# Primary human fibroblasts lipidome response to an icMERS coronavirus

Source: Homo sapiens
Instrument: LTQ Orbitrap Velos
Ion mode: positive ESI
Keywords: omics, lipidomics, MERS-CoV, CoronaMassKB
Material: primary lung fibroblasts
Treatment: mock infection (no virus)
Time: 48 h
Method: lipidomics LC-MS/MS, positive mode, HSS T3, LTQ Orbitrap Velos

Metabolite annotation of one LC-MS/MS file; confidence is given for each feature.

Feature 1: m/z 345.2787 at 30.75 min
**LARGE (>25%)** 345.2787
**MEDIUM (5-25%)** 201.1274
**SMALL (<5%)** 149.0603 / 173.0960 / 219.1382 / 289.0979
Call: The ion is C23H37O2+. (p = 0.97).
Peak formulas, by exact mass: 173.0960 C12H13O+; 201.1274 C14H17O+; 219.1382 C14H19O2+; 345.2787 C23H37O2+ precursor

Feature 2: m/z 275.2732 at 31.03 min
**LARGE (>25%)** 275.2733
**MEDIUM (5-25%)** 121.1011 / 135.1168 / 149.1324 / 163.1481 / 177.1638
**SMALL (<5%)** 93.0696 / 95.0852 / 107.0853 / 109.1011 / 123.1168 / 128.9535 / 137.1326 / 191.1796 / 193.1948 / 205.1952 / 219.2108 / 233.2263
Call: The ion is C20H35+. Class: Unsaturated hydrocarbons. (p = 1.00).
Peak formulas, by exact mass: 93.0696 C7H9+; 95.0852 C7H11+; 107.0853 C8H11+; 109.1011 C8H13+; 121.1011 C9H13+; 123.1168 C9H15+; 135.1168 C10H15+; 137.1326 C10H17+; 149.1324 C11H17+; 163.1481 C12H19+; 177.1638 C13H21+ (C7H14 lost); 191.1796 C14H23+ (C6H12 lost); 193.1948 C14H25+ (C6H10 lost); 205.1952 C15H25+ (C5H10 lost); 219.2108 C16H27+ (C4H8 lost); 233.2263 C17H29+ (C3H6 lost); 275.2733 C20H35+ precursor

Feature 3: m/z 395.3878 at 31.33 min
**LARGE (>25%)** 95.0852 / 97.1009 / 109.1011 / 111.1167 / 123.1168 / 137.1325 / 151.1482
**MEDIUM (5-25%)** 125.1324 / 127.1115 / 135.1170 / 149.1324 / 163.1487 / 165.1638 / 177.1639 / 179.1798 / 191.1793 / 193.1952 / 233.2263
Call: Ion C26H51O2+, likely [M+H]+ of C26H50O2; structure open. (p = 0.80).
Peak formulas, by exact mass: 95.0852 C7H11+; 97.1009 C7H13+; 109.1011 C8H13+; 111.1167 C8H15+; 123.1168 C9H15+; 125.1324 C9H17+; 127.1115 C8H15O+; 135.1170 C10H15+; 137.1325 C10H17+; 149.1324 C11H17+; 151.1482 C11H19+; 163.1487 C12H19+; 165.1638 C12H21+; 177.1639 C13H21+; 179.1798 C13H23+; 191.1793 C14H23+; 193.1952 C14H25+

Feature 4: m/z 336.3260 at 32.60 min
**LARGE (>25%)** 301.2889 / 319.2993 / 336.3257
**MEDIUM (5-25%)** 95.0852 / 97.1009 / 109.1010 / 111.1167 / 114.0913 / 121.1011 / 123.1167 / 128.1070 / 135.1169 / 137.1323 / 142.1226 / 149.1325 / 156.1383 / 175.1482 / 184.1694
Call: The ion is C22H42NO+. (p = 0.99).
Peak formulas, by exact mass: 95.0852 C7H11+; 97.1009 C7H13+; 109.1010 C8H13+; 111.1167 C8H15+; 114.0913 C6H12NO+; 121.1011 C9H13+; 123.1167 C9H15+; 128.1070 C7H14NO+; 135.1169 C10H15+; 137.1323 C10H17+; 142.1226 C8H16NO+; 149.1325 C11H17+; 156.1383 C9H18NO+; 175.1482 C13H19+; 184.1694 C11H22NO+; 301.2889 C22H37+ (H2O + NH3 lost); 319.2993 C22H39O+ (NH3 lost); 336.3257 C22H42NO+ precursor

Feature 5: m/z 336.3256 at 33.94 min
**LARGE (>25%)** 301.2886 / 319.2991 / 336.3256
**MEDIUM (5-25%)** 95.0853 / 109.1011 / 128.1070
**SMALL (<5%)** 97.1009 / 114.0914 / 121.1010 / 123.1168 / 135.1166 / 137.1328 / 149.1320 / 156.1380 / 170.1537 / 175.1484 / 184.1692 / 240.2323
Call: The ion is C22H42NO+. (p = 0.98).
Peak formulas, by exact mass: 95.0853 C7H11+; 97.1009 C7H13+; 109.1011 C8H13+; 114.0914 C6H12NO+; 121.1010 C9H13+; 123.1168 C9H15+; 128.1070 C7H14NO+; 135.1166 C10H15+; 137.1328 C10H17+; 149.1320 C11H17+; 156.1380 C9H18NO+; 170.1537 C10H20NO+; 175.1484 C13H19+; 184.1692 C11H22NO+; 240.2323 C15H30NO+ (C7H12 lost); 301.2886 C22H37+ (H2O + NH3 lost); 319.2991 C22H39O+ (NH3 lost); 336.3256 C22H42NO+ precursor

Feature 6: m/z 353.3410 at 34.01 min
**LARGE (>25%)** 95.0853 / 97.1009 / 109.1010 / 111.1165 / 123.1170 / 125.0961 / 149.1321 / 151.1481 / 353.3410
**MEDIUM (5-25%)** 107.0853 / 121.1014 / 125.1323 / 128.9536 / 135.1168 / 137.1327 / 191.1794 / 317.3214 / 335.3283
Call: Ion C23H45O2+, likely [M+H]+ of C23H44O2; structure open. (p = 0.89).
Peak formulas, by exact mass: 95.0853 C7H11+; 97.1009 C7H13+; 107.0853 C8H11+; 109.1010 C8H13+; 111.1165 C8H15+; 121.1014 C9H13+; 123.1170 C9H15+; 125.0961 C8H13O+; 125.1323 C9H17+; 135.1168 C10H15+; 137.1327 C10H17+; 149.1321 C11H17+; 151.1481 C11H19+; 191.1794 C14H23+; 317.3214 C23H41+ (2 H2O lost); 353.3410 C23H45O2+ precursor

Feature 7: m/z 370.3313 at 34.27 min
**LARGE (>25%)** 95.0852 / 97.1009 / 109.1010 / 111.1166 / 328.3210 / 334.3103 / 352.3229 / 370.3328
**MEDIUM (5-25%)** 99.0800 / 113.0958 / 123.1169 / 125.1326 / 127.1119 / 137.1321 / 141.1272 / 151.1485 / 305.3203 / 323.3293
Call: Ion C22H44NO3+, likely [M+H]+ of C22H43NO3; structure open. (p = 0.95).
Peak formulas, by exact mass: 95.0852 C7H11+; 97.1009 C7H13+; 99.0800 C6H11O+; 109.1010 C8H13+; 111.1166 C8H15+; 113.0958 C7H13O+; 123.1169 C9H15+; 125.1326 C9H17+; 127.1119 C8H15O+; 137.1321 C10H17+; 141.1272 C9H17O+; 151.1485 C11H19+; 328.3210 C20H42NO2+ (C2H2O lost); 334.3103 C22H40NO+ (2 H2O lost); 370.3328 C22H44NO3+ precursor

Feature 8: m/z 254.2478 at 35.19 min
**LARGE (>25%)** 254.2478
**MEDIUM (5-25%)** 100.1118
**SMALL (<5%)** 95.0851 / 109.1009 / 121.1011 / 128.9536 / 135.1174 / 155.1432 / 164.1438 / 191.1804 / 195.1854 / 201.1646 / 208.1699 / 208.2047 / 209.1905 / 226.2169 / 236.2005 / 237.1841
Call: The ion is C16H32NO+. (p = 0.99).
Peak formulas, by exact mass: 95.0851 C7H11+; 100.1118 C6H14N+; 109.1009 C8H13+; 121.1011 C9H13+; 135.1174 C10H15+; 155.1432 C10H19O+ (C6H13N lost); 209.1905 C14H25O+ (C2H7N lost); 226.2169 C14H28NO+ (C2H4 lost); 254.2478 C16H32NO+ precursor

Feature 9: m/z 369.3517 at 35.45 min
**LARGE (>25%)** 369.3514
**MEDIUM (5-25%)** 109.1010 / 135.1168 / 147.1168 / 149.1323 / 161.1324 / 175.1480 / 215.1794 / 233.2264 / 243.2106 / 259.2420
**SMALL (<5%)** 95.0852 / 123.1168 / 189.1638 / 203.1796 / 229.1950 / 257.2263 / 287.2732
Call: The ion is C27H45+. Class: Steroids and steroid derivatives. (p = 1.00).
Peak formulas, by exact mass: 95.0852 C7H11+; 109.1010 C8H13+; 123.1168 C9H15+; 135.1168 C10H15+; 147.1168 C11H15+; 149.1323 C11H17+; 161.1324 C12H17+; 175.1480 C13H19+; 189.1638 C14H21+; 203.1796 C15H23+; 215.1794 C16H23+; 229.1950 C17H25+; 233.2264 C17H29+; 243.2106 C18H27+; 257.2263 C19H29+; 259.2420 C19H31+; 287.2732 C21H35+ (C6H10 lost); 369.3514 C27H45+ precursor

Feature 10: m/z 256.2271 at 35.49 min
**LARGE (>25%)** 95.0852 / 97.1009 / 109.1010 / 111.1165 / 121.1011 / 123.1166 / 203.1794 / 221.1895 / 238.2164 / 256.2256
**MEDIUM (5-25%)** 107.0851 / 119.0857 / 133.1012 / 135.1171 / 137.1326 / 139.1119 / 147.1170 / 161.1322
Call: The ion is C15H30NO2+. (p = 0.99).
Peak formulas, by exact mass: 95.0852 C7H11+; 97.1009 C7H13+; 107.0851 C8H11+; 109.1010 C8H13+; 111.1165 C8H15+; 119.0857 C9H11+; 121.1011 C9H13+; 123.1166 C9H15+; 133.1012 C10H13+; 135.1171 C10H15+; 137.1326 C10H17+; 139.1119 C9H15O+; 161.1322 C12H17+ (C3H13NO2 lost); 203.1794 C15H23+ (2 H2O + NH3 lost); 221.1895 C15H25O+ (H2O + NH3 lost); 238.2164 C15H28NO+ (H2O lost); 256.2256 C15H30NO2+ precursor

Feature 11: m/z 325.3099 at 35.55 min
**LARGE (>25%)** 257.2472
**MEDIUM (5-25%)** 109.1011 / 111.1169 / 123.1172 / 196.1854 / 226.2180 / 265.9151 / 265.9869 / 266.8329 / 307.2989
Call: Tentative composition C21H41O2+. (p = 0.88).
Ranked candidates: cyclopentyl hexadecanoate, CCCCCCCCCCCCCCCC(=O)OC1CCCC1 as [M+H]+, p=0.17; Propylene glycol monostearate, CCCCCCCCCCCCCCCCCC(=O)OCC(C)O as [M+H-H2O]+, p=0.09; something else, p=0.74
Peak formulas, by exact mass: 109.1011 C8H13+; 111.1169 C8H15+; 123.1172 C9H15+; 257.2472 C16H33O2+ (C5H8 lost); 307.2989 C21H39O+ (H2O lost)

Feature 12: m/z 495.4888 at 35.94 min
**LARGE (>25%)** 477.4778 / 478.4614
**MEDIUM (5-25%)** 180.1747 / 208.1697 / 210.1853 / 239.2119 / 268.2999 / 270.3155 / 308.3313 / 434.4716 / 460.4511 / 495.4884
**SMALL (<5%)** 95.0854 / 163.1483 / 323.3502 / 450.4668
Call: Ion C31H63N2O2+, likely [M+H]+ of C31H62N2O2; structure open. (p = 0.91).
Peak formulas, by exact mass: 180.1747 C12H22N+; 208.1697 C13H22NO+; 210.1853 C13H24NO+; 239.2119 C14H27N2O+; 268.2999 C18H38N+; 270.3155 C18H40N+; 308.3313 C21H42N+; 434.4716 C30H60N+ (CH3NO2 lost); 460.4511 C31H58NO+ (H2O + NH3 lost); 477.4778 C31H61N2O+ (H2O lost); 478.4614 C31H60NO2+ (NH3 lost); 495.4884 C31H63N2O2+ precursor

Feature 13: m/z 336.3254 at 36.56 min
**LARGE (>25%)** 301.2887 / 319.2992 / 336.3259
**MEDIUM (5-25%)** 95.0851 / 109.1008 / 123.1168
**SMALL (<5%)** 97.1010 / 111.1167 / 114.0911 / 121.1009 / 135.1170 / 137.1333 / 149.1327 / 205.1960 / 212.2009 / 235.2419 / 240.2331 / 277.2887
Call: The ion is C22H42NO+. (p = 0.99).
Peak formulas, by exact mass: 95.0851 C7H11+; 97.1010 C7H13+; 109.1008 C8H13+; 111.1167 C8H15+; 114.0911 C6H12NO+; 121.1009 C9H13+; 123.1168 C9H15+; 135.1170 C10H15+; 137.1333 C10H17+; 149.1327 C11H17+; 212.2009 C13H26NO+; 235.2419 C17H31+; 277.2887 C20H37+ (C2H5NO lost); 301.2887 C22H37+ (H2O + NH3 lost); 319.2992 C22H39O+ (NH3 lost); 336.3259 C22H42NO+ precursor

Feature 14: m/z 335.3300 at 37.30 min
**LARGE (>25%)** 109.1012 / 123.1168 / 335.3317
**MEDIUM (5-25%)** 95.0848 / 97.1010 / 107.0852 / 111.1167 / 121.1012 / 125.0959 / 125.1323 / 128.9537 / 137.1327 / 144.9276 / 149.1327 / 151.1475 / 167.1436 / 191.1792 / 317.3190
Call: The ion is C23H43O+. (p = 1.00).
Peak formulas, by exact mass: 95.0848 C7H11+; 97.1010 C7H13+; 107.0852 C8H11+; 109.1012 C8H13+; 111.1167 C8H15+; 121.1012 C9H13+; 123.1168 C9H15+; 125.0959 C8H13O+; 125.1323 C9H17+; 137.1327 C10H17+; 149.1327 C11H17+; 151.1475 C11H19+; 167.1436 C11H19O+; 191.1792 C14H23+; 317.3190 C23H41+ (H2O lost); 335.3317 C23H43O+ precursor

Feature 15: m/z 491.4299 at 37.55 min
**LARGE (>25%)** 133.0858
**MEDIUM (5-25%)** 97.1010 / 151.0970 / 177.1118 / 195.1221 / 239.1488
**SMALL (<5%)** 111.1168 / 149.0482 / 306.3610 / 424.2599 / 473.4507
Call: Ion C28H59O6+, likely [M+H]+ of C28H58O6; structure open. (p = 0.96).
Ranked candidates for C28H58O6 [M+H]+: 2-[2-[2-[2-(2-octadecoxyethoxy)ethoxy]ethoxy]ethoxy]ethanol, CCCCCCCCCCCCCCCCCCOCCOCCOCCOCCOCCO, p=0.43; something else, p=0.57
Peak formulas, by exact mass: 97.1010 C7H13+; 111.1168 C8H15+; 151.0970 C6H15O4+; 195.1221 C8H19O5+; 239.1488 C10H23O6+

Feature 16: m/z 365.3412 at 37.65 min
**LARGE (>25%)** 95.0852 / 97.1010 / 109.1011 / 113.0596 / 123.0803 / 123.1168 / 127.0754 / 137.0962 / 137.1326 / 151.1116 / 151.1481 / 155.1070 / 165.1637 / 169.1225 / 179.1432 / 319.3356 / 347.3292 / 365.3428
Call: The ion is C24H45O2+. (p = 0.96).
Peak formulas, by exact mass: 95.0852 C7H11+; 97.1010 C7H13+; 109.1011 C8H13+; 113.0596 C6H9O2+; 123.0803 C8H11O+; 123.1168 C9H15+; 127.0754 C7H11O2+; 137.0962 C9H13O+; 137.1326 C10H17+; 151.1116 C10H15O+; 151.1481 C11H19+; 155.1070 C9H15O2+; 165.1637 C12H21+; 169.1225 C10H17O2+; 179.1432 C12H19O+; 319.3356 C23H43+ (CH2O2 lost); 347.3292 C24H43O+ (H2O lost); 365.3428 C24H45O2+ precursor

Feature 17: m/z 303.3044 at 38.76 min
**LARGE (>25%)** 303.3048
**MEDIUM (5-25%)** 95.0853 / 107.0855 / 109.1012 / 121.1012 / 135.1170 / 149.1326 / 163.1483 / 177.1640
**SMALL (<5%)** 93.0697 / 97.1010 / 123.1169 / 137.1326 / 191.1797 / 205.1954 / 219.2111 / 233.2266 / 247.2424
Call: The ion is C22H39+. (p = 1.00).
Peak formulas, by exact mass: 93.0697 C7H9+; 95.0853 C7H11+; 97.1010 C7H13+; 107.0855 C8H11+; 109.1012 C8H13+; 121.1012 C9H13+; 123.1169 C9H15+; 135.1170 C10H15+; 137.1326 C10H17+; 149.1326 C11H17+; 163.1483 C12H19+; 177.1640 C13H21+; 191.1797 C14H23+; 205.1954 C15H25+ (C7H14 lost); 219.2111 C16H27+ (C6H12 lost); 233.2266 C17H29+ (C5H10 lost); 247.2424 C18H31+ (C4H8 lost); 303.3048 C22H39+ precursor

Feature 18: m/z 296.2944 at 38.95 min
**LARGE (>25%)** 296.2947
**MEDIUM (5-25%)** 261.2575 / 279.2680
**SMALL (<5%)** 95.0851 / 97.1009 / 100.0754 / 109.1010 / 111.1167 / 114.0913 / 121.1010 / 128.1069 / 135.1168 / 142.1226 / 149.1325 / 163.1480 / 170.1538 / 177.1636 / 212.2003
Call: The ion is C19H38NO+. Class: Fatty Acyls. (p = 1.00).
Peak formulas, by exact mass: 95.0851 C7H11+; 97.1009 C7H13+; 100.0754 C5H10NO+; 109.1010 C8H13+; 111.1167 C8H15+; 114.0913 C6H12NO+; 121.1010 C9H13+; 128.1069 C7H14NO+; 135.1168 C10H15+; 142.1226 C8H16NO+; 149.1325 C11H17+; 170.1538 C10H20NO+; 212.2003 C13H26NO+ (C6H12 lost); 261.2575 C19H33+ (H2O + NH3 lost); 279.2680 C19H35O+ (NH3 lost); 296.2947 C19H38NO+ precursor

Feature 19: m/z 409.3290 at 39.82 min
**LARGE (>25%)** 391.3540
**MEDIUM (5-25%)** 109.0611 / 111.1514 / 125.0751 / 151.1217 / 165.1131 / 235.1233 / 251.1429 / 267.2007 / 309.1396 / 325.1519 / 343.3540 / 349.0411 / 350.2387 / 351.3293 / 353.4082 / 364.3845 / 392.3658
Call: Unassigned.

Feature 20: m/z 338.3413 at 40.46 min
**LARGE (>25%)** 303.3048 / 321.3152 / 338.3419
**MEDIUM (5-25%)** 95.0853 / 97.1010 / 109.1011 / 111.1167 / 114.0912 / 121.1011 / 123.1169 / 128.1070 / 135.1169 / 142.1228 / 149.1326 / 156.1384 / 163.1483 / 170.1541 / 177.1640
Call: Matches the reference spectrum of FA 22:1 amide: C22H43NO, ion [M+H]+. (fatty acid amide).
Peak formulas, by exact mass: 97.1010 C7H13+; 109.1011 C8H13+; 111.1167 C8H15+; 114.0912 C6H12NO+; 121.1011 C9H13+; 123.1169 C9H15+; 128.1070 C7H14NO+; 135.1169 C10H15+; 142.1228 C8H16NO+; 149.1326 C11H17+; 156.1384 C9H18NO+; 163.1483 C12H19+; 170.1541 C10H20NO+; 177.1640 C13H21+; 303.3048 C22H39+ (H2O + NH3 lost); 321.3152 C22H41O+ (NH3 lost); 338.3419 C22H44NO+ precursor

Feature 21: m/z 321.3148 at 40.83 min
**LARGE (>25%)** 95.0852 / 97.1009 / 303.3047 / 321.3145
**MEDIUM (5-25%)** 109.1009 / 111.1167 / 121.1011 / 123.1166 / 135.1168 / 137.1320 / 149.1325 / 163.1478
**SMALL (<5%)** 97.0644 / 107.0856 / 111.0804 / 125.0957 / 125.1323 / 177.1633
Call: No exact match. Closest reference: Lactobacillic acid, CCCCCCC1CC1CCCCCCCCCC(=O)O ([M+H-H2O]+ 279.2682), shifted by +42.0470 (+C3H6). (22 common, 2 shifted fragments) That gives C22H41O+.
Peak formulas, by exact mass: 95.0852 C7H11+; 97.0644 C6H9O+; 97.1009 C7H13+; 107.0856 C8H11+; 109.1009 C8H13+; 111.0804 C7H11O+; 111.1167 C8H15+; 121.1011 C9H13+; 123.1166 C9H15+; 125.0957 C8H13O+; 125.1323 C9H17+; 135.1168 C10H15+; 137.1320 C10H17+; 149.1325 C11H17+; 163.1478 C12H19+; 177.1633 C13H21+; 303.3047 C22H39+ (H2O lost); 321.3145 C22H41O+ precursor

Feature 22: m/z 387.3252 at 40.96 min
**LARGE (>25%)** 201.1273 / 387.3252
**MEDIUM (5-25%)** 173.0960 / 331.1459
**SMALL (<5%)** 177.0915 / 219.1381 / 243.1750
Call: Tentative composition C26H43O2+. (p = 0.64).
Peak formulas, by exact mass: 173.0960 C12H13O+; 201.1273 C14H17O+; 219.1381 C14H19O2+; 387.3252 C26H43O2+ precursor

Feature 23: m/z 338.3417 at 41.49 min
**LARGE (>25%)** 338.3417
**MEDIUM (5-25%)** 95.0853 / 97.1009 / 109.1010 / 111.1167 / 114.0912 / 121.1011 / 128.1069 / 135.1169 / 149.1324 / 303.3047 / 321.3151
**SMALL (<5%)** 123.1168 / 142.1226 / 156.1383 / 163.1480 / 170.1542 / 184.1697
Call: C22H43NO, seen as [M+H]+: FA 22:1 amide. Belongs to fatty acid amide.
Peak formulas, by exact mass: 97.1009 C7H13+; 109.1010 C8H13+; 111.1167 C8H15+; 114.0912 C6H12NO+; 121.1011 C9H13+; 123.1168 C9H15+; 128.1069 C7H14NO+; 135.1169 C10H15+; 142.1226 C8H16NO+; 149.1324 C11H17+; 156.1383 C9H18NO+; 163.1480 C12H19+; 170.1542 C10H20NO+; 184.1697 C11H22NO+; 303.3047 C22H39+ (H2O + NH3 lost); 321.3151 C22H41O+ (NH3 lost); 338.3417 C22H44NO+ precursor

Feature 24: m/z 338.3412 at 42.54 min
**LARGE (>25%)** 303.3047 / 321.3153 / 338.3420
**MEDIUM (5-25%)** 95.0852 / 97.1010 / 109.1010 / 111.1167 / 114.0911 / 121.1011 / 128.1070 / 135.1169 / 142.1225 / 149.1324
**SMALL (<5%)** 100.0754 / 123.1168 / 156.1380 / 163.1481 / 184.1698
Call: C22H43NO, seen as [M+H]+: FA 22:1 amide. (fatty acid amide).
Peak formulas, by exact mass: 97.1010 C7H13+; 109.1010 C8H13+; 111.1167 C8H15+; 114.0911 C6H12NO+; 121.1011 C9H13+; 123.1168 C9H15+; 128.1070 C7H14NO+; 135.1169 C10H15+; 142.1225 C8H16NO+; 149.1324 C11H17+; 156.1380 C9H18NO+; 163.1481 C12H19+; 184.1698 C11H22NO+; 303.3047 C22H39+ (H2O + NH3 lost); 321.3153 C22H41O+ (NH3 lost); 338.3420 C22H44NO+ precursor

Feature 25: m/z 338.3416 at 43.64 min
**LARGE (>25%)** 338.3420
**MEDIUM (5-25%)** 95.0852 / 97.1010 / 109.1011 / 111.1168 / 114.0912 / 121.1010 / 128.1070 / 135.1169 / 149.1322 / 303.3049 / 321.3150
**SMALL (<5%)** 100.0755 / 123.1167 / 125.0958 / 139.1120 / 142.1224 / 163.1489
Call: Ion C22H44NO+, likely [M+H]+ of C22H43NO; structure open. Class: Fatty Acyls. (p = 0.97).
Peak formulas, by exact mass: 95.0852 C7H11+; 97.1010 C7H13+; 100.0755 C5H10NO+; 109.1011 C8H13+; 111.1168 C8H15+; 114.0912 C6H12NO+; 121.1010 C9H13+; 123.1167 C9H15+; 125.0958 C8H13O+; 128.1070 C7H14NO+; 135.1169 C10H15+; 139.1120 C9H15O+; 142.1224 C8H16NO+; 149.1322 C11H17+; 163.1489 C12H19+; 303.3049 C22H39+ (H2O + NH3 lost); 321.3150 C22H41O+ (NH3 lost); 338.3420 C22H44NO+ precursor

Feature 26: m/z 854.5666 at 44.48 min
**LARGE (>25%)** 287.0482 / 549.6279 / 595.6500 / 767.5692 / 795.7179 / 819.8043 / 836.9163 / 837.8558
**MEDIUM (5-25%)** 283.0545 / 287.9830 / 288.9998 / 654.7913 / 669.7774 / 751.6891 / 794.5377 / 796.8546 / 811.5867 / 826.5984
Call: Not annotated.

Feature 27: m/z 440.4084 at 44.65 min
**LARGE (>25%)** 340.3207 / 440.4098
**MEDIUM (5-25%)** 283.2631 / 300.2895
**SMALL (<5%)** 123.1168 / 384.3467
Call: Ion C27H54NO3+, likely [M+H]+ of C27H53NO3; structure open. (p = 0.94).
Ranked candidates for C27H53NO3 [M+H]+: CCCCCCCCCCCCCCCC(=O)OCCN1C(C)(C)CC(O)CC1(C)C (in silico), p=0.20; something else, p=0.80
Peak formulas, by exact mass: 283.2631 C18H35O2+; 300.2895 C18H38NO2+; 340.3207 C21H42NO2+; 384.3467 C23H46NO3+ (C4H8 lost); 440.4098 C27H54NO3+ precursor

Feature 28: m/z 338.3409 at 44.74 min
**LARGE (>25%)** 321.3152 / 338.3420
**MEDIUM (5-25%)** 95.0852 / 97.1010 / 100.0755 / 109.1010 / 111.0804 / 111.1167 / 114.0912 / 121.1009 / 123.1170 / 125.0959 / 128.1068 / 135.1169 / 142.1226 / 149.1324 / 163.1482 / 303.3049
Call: FA 22:1 amide, C22H43NO, [M+H]+ (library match). Belongs to fatty acid amide.
Peak formulas, by exact mass: 95.0852 C7H11+; 97.1010 C7H13+; 100.0755 C5H10NO+; 109.1010 C8H13+; 111.0804 C7H11O+; 111.1167 C8H15+; 114.0912 C6H12NO+; 121.1009 C9H13+; 123.1170 C9H15+; 125.0959 C8H13O+; 128.1068 C7H14NO+; 135.1169 C10H15+; 142.1226 C8H16NO+; 149.1324 C11H17+; 163.1482 C12H19+; 303.3049 C22H39+ (H2O + NH3 lost); 321.3152 C22H41O+ (NH3 lost); 338.3420 C22H44NO+ precursor

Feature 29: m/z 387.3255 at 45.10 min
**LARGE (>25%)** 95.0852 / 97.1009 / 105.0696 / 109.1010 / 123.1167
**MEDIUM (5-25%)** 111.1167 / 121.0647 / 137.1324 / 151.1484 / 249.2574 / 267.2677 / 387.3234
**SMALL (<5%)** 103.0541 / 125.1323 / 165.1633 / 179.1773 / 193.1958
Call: The ion is C26H43O2+. (p = 0.99).
Peak formulas, by exact mass: 95.0852 C7H11+; 97.1009 C7H13+; 105.0696 C8H9+; 109.1010 C8H13+; 111.1167 C8H15+; 121.0647 C8H9O+; 123.1167 C9H15+; 125.1323 C9H17+; 137.1324 C10H17+; 151.1484 C11H19+; 249.2574 C18H33+; 267.2677 C18H35O+; 387.3234 C26H43O2+ precursor
